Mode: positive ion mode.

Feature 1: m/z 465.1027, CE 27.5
> 69.0343  360 C4H5O+
> 85.0291  1020 C4H5O2+
> 97.0289  350 C5H5O2+
> 137.0236  320 C7H5O3+
> 153.0181  450 C7H5O4+
> 165.0184  240 C8H5O4+
> 201.0547  270 C12H9O3+
> 229.0493  510 C13H9O4+
> 257.0453  230 C14H9O5+
> 303.0499  10000 C15H11O7+
ID: Level 2: Hyperoside | C21H20O12 | [M+H]+ | C1(CO)OC(Oc2c(-c3ccc(O)c(O)c3)oc3cc(O)cc(O)c3c2=O)C(O)C(O)C1O Alternative with the same formula: Isoquercitroside (O=c1c(OC2OC(C(O)CO)C(O)C2O)c(-c2ccc(O)c(O)c2)oc2cc(O)cc(O)c12).

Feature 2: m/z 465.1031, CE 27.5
> 61.0293  620 C2H5O2+
> 73.0291  210 C3H5O2+
> 85.0291  620 C4H5O2+
> 91.0396  380 C3H7O3+
> 97.0290  350 C5H5O2+
> 137.0234  330 C7H5O3+
> 153.0183  370 C7H5O4+
> 229.0496  520 C13H9O4+
> 257.0449  270 C14H9O5+
> 303.0500  10000 C15H11O7+
ID: Putatively Hyperoside (C21H20O12, [M+H]+): O=c1c(OC2OC(CO)C(O)C(O)C2O)c(-c2ccc(O)c(O)c2)oc2cc(O)cc(O)c12 Regioisomers cannot be ruled out by MS2.

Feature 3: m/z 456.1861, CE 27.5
> 69.0343  2180 C4H5O+
> 85.0290  2539 C4H5O2+
> 144.0810  7231 C10H10N+
> 158.0966  6440 C11H12N+
> 162.0914  2710 C10H12NO+
> 186.0915  6592 C12H12NO+
> 204.1022  10000 C12H14NO2+
> 276.1220  1990
> 294.1340  2321 C15H20NO5+
> 306.1338  1700 C16H20NO5+
ID: C21H30NO10+; most likely C21H29NO10 as [M+H]+. No structure assigned. (p = 0.96).

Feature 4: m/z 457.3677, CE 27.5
> 81.0706  2590 C6H9+
> 95.0861  5718 C7H11+
> 107.0859  3721 C8H11+
> 109.1016  2700 C8H13+
> 117.0550  3291 C5H9O3+
> 121.1014  3020 C9H13+
> 133.1013  1990 C10H13+
> 163.1484  2871 C12H19+
> 203.1798  2310 C15H23+
> 411.3625  10000 C29H47O+ (CH2O2 lost)
ID: C30H49O3+; most likely C30H48O3 as [M+H]+. No structure assigned. Class: Prenol lipids. (p = 0.95).
Chance of each structure for C30H48O3 [M+H]+: 0.30 Oleanolic acid, CC1(C)CCC2(C(=O)O)CCC3(C)C(=CCC4C5(C)CCC(O)C(C)(C)C5CCC43C)C2C1; 0.15 Ursolic acid, CC1CCC2(C(=O)O)CCC3(C)C(=CCC4C5(C)CCC(O)C(C)(C)C5CCC43C)C2C1C; 0.08 CC(C)=C1CCC2(C(=O)O)CCC3(C)C(CCC4C5(C)CCC(O)C(C)(C)C5CCC43C)C12; 0.04 28-oxoallobetulin, CC1(C)CCC23CCC4(C)C(CCC5C6(C)CCC(O)C(C)(C)C6CCC54C)C2C1OC3=O; 0.03 Maprounic acid, CC1(C)CCC2(C(=O)O)CC=C3C(C)(CCC4C3(C)CCC3C(C)(C)C(O)CCC43C)C2C1; 0.40 other

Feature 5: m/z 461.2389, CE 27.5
> 67.0551  2350 C5H7+
> 79.0550  3379 C6H7+
> 81.0706  2271 C6H9+
> 91.0548  2849 C7H7+
> 93.0704  3459 C7H9+
> 105.0704  2040 C8H9+
> 147.1170  1720 C11H15+
> 171.1172  1440 C13H15+
> 207.1380  1920 C13H19O2+
> 281.1749  10000 C16H25O4+
ID: C22H37O10+; most likely C22H36O10 as [M+H]+. No structure assigned. (p = 0.93).

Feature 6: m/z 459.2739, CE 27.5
> 67.0551  2050 C5H7+
> 79.0549  2310 C6H7+
> 81.0342  5889 C5H5O+
> 81.0706  1930 C6H9+
> 91.0549  2150 C7H7+
> 95.0497  1860 C6H7O+
> 193.1225  2910 C12H17O2+
> 367.2266  2639 C24H31O3+ (C3H8O3 lost)
> 385.2372  2280 C24H33O4+ (C3H6O2 lost)
> 459.2741  10000 C27H39O6+ precursor
ID: Composition C27H39O6+; not identified further. (p = 0.96).

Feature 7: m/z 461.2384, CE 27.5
> 67.0551  1780 C5H7+
> 79.0549  2820 C6H7+
> 81.0706  1880 C6H9+
> 91.0549  1860 C7H7+
> 93.0705  2220 C7H9+
> 95.0861  1040 C7H11+
> 105.0703  1560 C8H9+
> 119.0858  1390 C9H11+
> 147.1167  1040 C11H15+
> 281.1747  10000 C16H25O4+
ID: C22H37O10+; most likely C22H36O10 as [M+H]+. No structure assigned. (p = 0.94).

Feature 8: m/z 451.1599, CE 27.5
> 69.0707  630 C5H9+
> 79.0549  710 C6H7+
> 97.0653  5918 C6H9O+
> 135.0439  400 C8H7O2+
> 145.0282  340
> 161.0235  1130 C9H5O3+
> 163.0391  2971 C9H7O3+
> 173.0234  2100
> 215.0703  2891 C13H11O3+
> 259.0966  10000 C15H15O4+
ID: Best ion formula, uncertain: C22H27O10+. (p = 0.82).

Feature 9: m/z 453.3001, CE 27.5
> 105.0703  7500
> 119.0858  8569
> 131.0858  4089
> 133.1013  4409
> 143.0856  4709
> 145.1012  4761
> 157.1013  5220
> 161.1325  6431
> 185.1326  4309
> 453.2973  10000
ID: No annotation.

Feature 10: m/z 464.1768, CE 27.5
> 85.0291  2480 C4H5O2+
> 116.0708  2130 C5H10NO2+
> 138.0550  1899 C7H8NO2+
> 238.1080  1890 C12H16NO4+
> 240.0869  3059 C11H14NO5+
> 252.0869  2549 C12H14NO5+
> 266.1024  2720 C13H16NO5+
> 284.1130  10000 C13H18NO6+
> 302.1236  4990 C13H20NO7+
> 464.1768  5688 C19H30NO12+ precursor
ID: Composition C19H30NO12+; not identified further. (p = 0.97).

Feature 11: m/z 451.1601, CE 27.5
> 69.0707  720 C5H9+
> 79.0550  700 C6H7+
> 97.0653  6099 C6H9O+
> 135.0441  440 C8H7O2+
> 159.0446  370
> 161.0234  1440 C9H5O3+
> 163.0391  2839 C9H7O3+
> 173.0235  2190
> 215.0703  3269 C13H11O3+
> 259.0966  10000 C15H15O4+
ID: Best ion formula, uncertain: C22H27O10+. (p = 0.82).

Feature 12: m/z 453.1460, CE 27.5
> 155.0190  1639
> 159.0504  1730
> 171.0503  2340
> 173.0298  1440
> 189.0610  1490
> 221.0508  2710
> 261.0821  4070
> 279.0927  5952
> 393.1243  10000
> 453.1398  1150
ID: No confident match or formula.

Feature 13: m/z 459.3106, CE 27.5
> 67.0550  5190 C5H7+
> 81.0706  4939 C6H9+
> 93.0705  5610 C7H9+
> 95.0861  10000 C7H11+
> 105.0704  6621 C8H9+
> 107.0860  5210 C8H11+
> 119.0859  7002 C9H11+
> 133.1015  6948 C10H13+
> 145.1013  8418 C11H13+
> 159.1169  7251 C12H15+
ID: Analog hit: Gamabufotalin | CC12CCC(O)CC1CCC1C2C(O)CC2(C)C(c3ccc(=O)oc3)CCC12O | [M+H]+ | delta +56.0626 | +C4H8. So [M+H]+ of C28H42O5. The scaffold is a hypothesis.

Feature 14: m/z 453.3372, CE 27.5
> 81.0705  4109 C6H9+
> 95.0861  5200 C7H11+
> 97.0653  10000 C6H9O+
> 105.0704  4819 C8H9+
> 107.0860  4331 C8H11+
> 119.0858  5352 C9H11+
> 259.0965  5781
> 260.1001  5229
> 261.1024  7808
> 453.3378  7041 C30H45O3+ precursor
ID: Composition C30H45O3+; not identified further. (p = 0.99).

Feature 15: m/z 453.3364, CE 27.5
> 81.0706  4829 C6H9+
> 95.0861  7061 C7H11+
> 105.0704  6338 C8H9+
> 107.0860  6050 C8H11+
> 109.1016  4680 C8H13+
> 119.0859  7329 C9H11+
> 133.1015  5469 C10H13+
> 147.1170  5190 C11H15+
> 203.1797  6821 C15H23+
> 453.3369  10000 C30H45O3+ precursor
ID: Composition C30H45O3+; not identified further. Class: Prenol lipids. (p = 1.00).

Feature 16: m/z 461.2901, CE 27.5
> 67.0551  3950 C5H7+
> 79.0549  3589 C6H7+
> 81.0342  4741 C5H5O+
> 81.0706  4360 C6H9+
> 91.0548  3181 C7H7+
> 93.0704  3770 C7H9+
> 95.0497  2350 C6H7O+
> 95.0861  2150 C7H11+
> 105.0703  2150 C8H9+
> 461.2903  10000 C27H41O6+ precursor
ID: Composition C27H41O6+; not identified further. (p = 0.97).

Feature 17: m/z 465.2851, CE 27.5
> 67.0551  6719 C5H7+
> 79.0550  6201 C6H7+
> 81.0342  5151 C5H5O+
> 81.0706  3970 C6H9+
> 91.0549  5122 C7H7+
> 93.0705  6079 C7H9+
> 135.1170  4370 C10H15+
> 193.1227  4189 C12H17O2+
> 211.1329  4900 C12H19O3+
> 465.2852  10000 C26H41O7+ precursor
ID: Composition C26H41O7+; not identified further. (p = 0.96).

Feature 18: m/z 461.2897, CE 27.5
> 67.0551  4441 C5H7+
> 79.0550  3479 C6H7+
> 81.0342  5400 C5H5O+
> 81.0706  4399 C6H9+
> 83.0862  1990 C6H11+
> 91.0548  3259 C7H7+
> 93.0705  3740 C7H9+
> 95.0497  2440 C6H7O+
> 193.1226  2100 C12H17O2+
> 461.2899  10000 C27H41O6+ precursor
ID: Composition C27H41O6+; not identified further. (p = 0.97).

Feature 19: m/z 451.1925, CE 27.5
> 73.0292  3560 C3H5O2+
> 85.0291  8359 C4H5O2+
> 97.0289  3149 C5H5O2+
> 127.0392  2380 C6H7O3+
> 140.0708  7119 C7H10NO2+
> 145.0496  3530 C6H9O4+
> 163.0604  3149 C6H11O5+
> 182.0814  10000 C9H12NO3+
> 206.0813  4900 C11H12NO3+
> 302.1235  4661 C13H20NO7+
ID: C18H31N2O11+; most likely C18H27NO11 as [M+NH4]+. No structure assigned. (p = 0.94).

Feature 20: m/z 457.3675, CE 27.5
> 81.0706  3479 C6H9+
> 95.0861  5259 C7H11+
> 107.0860  4409 C8H11+
> 109.1016  3420 C8H13+
> 121.1015  3511 C9H13+
> 133.1013  2900 C10H13+
> 163.1483  3369 C12H19+
> 189.1640  3279 C14H21+
> 203.1798  3770 C15H23+
> 411.3625  10000 C29H47O+ (CH2O2 lost)
ID: C30H49O3+; most likely C30H48O3 as [M+H]+. No structure assigned. (p = 0.95).
Chance of each structure for C30H48O3 [M+H]+: 0.30 Oleanolic acid, CC1(C)CCC2(C(=O)O)CCC3(C)C(=CCC4C5(C)CCC(O)C(C)(C)C5CCC43C)C2C1; 0.15 Ursolic acid, CC1CCC2(C(=O)O)CCC3(C)C(=CCC4C5(C)CCC(O)C(C)(C)C5CCC43C)C2C1C; 0.08 CC(C)=C1CCC2(C(=O)O)CCC3(C)C(CCC4C5(C)CCC(O)C(C)(C)C5CCC43C)C12; 0.04 28-oxoallobetulin, CC1(C)CCC23CCC4(C)C(CCC5C6(C)CCC(O)C(C)(C)C6CCC54C)C2C1OC3=O; 0.03 Maprounic acid, CC1(C)CCC2(C(=O)O)CC=C3C(C)(CCC4C3(C)CCC3C(C)(C)C(O)CCC43C)C2C1; 0.40 other

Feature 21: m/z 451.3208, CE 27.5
> 81.0706  4451 C6H9+
> 93.0705  3921 C7H9+
> 95.0861  5112 C7H11+
> 105.0704  4570 C8H9+
> 107.0860  4241 C8H11+
> 109.1016  3279 C8H13+
> 119.0859  3979 C9H11+
> 145.1013  4431 C11H13+
> 159.1170  3091 C12H15+
> 451.3221  10000 C30H43O3+ precursor
ID: Composition C30H43O3+; not identified further. (p = 1.00).

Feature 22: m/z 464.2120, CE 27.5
> 61.0293  910 C2H5O2+
> 69.0343  1670 C4H5O+
> 81.0342  840 C5H5O+
> 85.0291  10000 C4H5O2+
> 97.0290  2720 C5H5O2+
> 109.0288  910 C6H5O2+
> 127.0392  2959 C6H7O3+
> 145.0496  5869 C6H9O4+
> 163.0601  2020 C6H11O5+
> 303.0503  940
ID: C20H34NO11+; most likely C20H30O11 as [M+NH4]+. No structure assigned. (p = 0.97).
Chance of each structure for C20H30O11 [M+NH4]+: 0.13 OCC1OC(OCC2OC(OCCc3ccccc3)C(O)C(O)C2O)C(O)C(O)C1O; 0.07 Phenethyl sophoroside, OCC1OC(OC2C(OCCc3ccccc3)OC(CO)C(O)C2O)C(O)C(O)C1O; 0.80 other

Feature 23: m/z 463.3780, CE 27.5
> 57.0708  3311 C4H9+
> 69.0707  2581 C5H9+
> 71.0863  2300 C5H11+
> 81.0705  2000 C6H9+
> 95.0861  1780 C7H11+
> 125.0601  1689 C7H9O2+
> 127.0755  4509 C7H11O2+
> 139.0754  10000 C8H11O2+
> 445.3673  5601 C29H49O3+ (H2O lost)
> 463.3783  6138 C29H51O4+ precursor
ID: Composition C29H51O4+; not identified further. (p = 0.98).

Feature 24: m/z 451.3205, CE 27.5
> 81.0706  5332 C6H9+
> 95.0861  4861 C7H11+
> 105.0704  5410 C8H9+
> 107.0860  6069 C8H11+
> 119.0859  7959 C9H11+
> 145.1013  6128 C11H13+
> 159.1169  4231 C12H15+
> 405.3157  7378 C29H41O+ (CH2O2 lost)
> 433.3101  5029 C30H41O2+ (H2O lost)
> 451.3217  10000 C30H43O3+ precursor
ID: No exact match. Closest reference: enoxolone, CC1(C(=O)O)CCC2(C)CCC3(C)C(=CC(=O)C4C5(C)CCC(O)C(C)(C)C5CCC43C)C2C1 ([M+H-H2O]+ 453.3363), shifted by -2.0157 (-H2). Ion formula C30H43O3+. Treat the relationship as a lead only.

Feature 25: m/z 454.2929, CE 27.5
> 57.0708  1940 C4H9+
> 62.0610  2360 C2H8NO+
> 71.0864  1429 C5H11+
> 81.0705  600 C6H9+
> 85.1018  630 C6H13+
> 95.0862  990 C7H11+
> 155.0108  650 C3H8O5P+
> 282.2792  1120 C18H36NO+
> 313.2738  10000 C19H37O3+
> 393.2402  680 C19H38O6P+ (C2H7NO lost)
ID: [M+H]+ of LPE 16:0, C21H44NO7P (rule-based lipid annotation).

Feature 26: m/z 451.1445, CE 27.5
> 69.0342  230
> 85.0291  790 C4H5O2+
> 97.0289  260
> 127.0392  10000 C6H7O3+
> 145.0495  240
> 237.0735  350
> 289.0916  350
ID: C18H27O13+; most likely C18H26O13 as [M+H]+. No structure assigned. (p = 0.99).
Chance of each structure for C18H26O13 [M+H]+: 0.14 Cc1occc(=O)c1OC1OC(CO)C(OC2OC(CO)C(O)C(O)C2O)C(O)C1O; 0.05 Cc1occc(=O)c1OC1OC(COC2OC(CO)C(O)C(O)C2O)C(O)C(O)C1O (in silico); 0.03 Cc1occc(=O)c1OC1OC(CO)C(O)C(O)C1OC1OC(CO)C(O)C(O)C1O (in silico); 0.78 other

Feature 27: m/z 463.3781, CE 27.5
> 57.0708  3340 C4H9+
> 69.0707  3330 C5H9+
> 71.0863  2649 C5H11+
> 81.0706  2220 C6H9+
> 95.0862  2209 C7H11+
> 127.0756  4441 C7H11O2+
> 139.0754  10000 C8H11O2+
> 417.3728  1860 C28H49O2+ (CH2O2 lost)
> 445.3679  8159 C29H49O3+ (H2O lost)
> 463.3785  7739 C29H51O4+ precursor
ID: Composition C29H51O4+; not identified further. (p = 0.98).
Chance of each structure for C29H50O4 [M+H]+: 0.13 CC1=C(C)C(=O)C2(CCC(C)(O)CCCC(C)CCCC(C)CCCC(C)C)OC2(C)C1=O; 0.13 Alpha-Tocospiro A, CC(=O)C1(O)C(C)=C(C)C(=O)C12CCC(C)(CCCC(C)CCCC(C)CCCC(C)C)O2; 0.10 CC1=C(CCC(C)(O)CCCC(C)CCCC(C)CCCC(C)C)C(=O)C2(C)OC2(C)C1=O; 0.08 CC1=C2CCC(C)(CCCC(C)CCCC(C)CCCC(C)C)OC23OC3(C)C(C)(O)C1=O; 0.07 CC1=C(C)C(=O)C2(C)OC(C)(CCCC(C)CCCC(C)CCCC(C)C)CCC2(O)C1=O; 0.49 other

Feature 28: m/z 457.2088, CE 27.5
> 81.0706  650 C6H9+
> 105.0705  710 C8H9+
> 107.0860  1591 C8H11+
> 109.1014  710 C8H13+
> 121.1016  1000 C9H13+
> 133.1014  10000 C10H13+
> 137.0963  4709 C9H13O+
> 149.1329  910 C11H17+
> 191.1433  4900 C13H19O+
> 209.1539  1030 C13H21O2+
ID: Composition C22H33O10+; not identified further. Class: Fatty Acyls. (p = 0.98).

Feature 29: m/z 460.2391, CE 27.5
> 59.0500  2220 C3H7O+
> 69.0343  1980 C4H5O+
> 73.0656  10000 C4H9O+
> 85.0291  2120 C4H5O2+
> 87.0447  1060 C4H7O2+
> 97.0290  2111 C5H5O2+
> 115.0393  1899 C5H7O3+
> 131.1068  1250 C7H15O2+
> 133.0497  2000 C5H9O4+
> 149.1173  8218 C7H17O3+
ID: C18H38NO12+; most likely C18H34O12 as [M+NH4]+. No structure assigned. (p = 1.00).

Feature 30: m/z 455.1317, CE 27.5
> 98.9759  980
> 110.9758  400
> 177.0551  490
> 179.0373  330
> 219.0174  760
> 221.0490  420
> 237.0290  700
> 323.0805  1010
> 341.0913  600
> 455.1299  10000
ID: Unknown.

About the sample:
Organism listed for the study: Gardenia jasminoides
Acquired on: Q Exactive
Project: Reference metabolome of Gardenia jasminoides, several tissues, redundant spectra removed
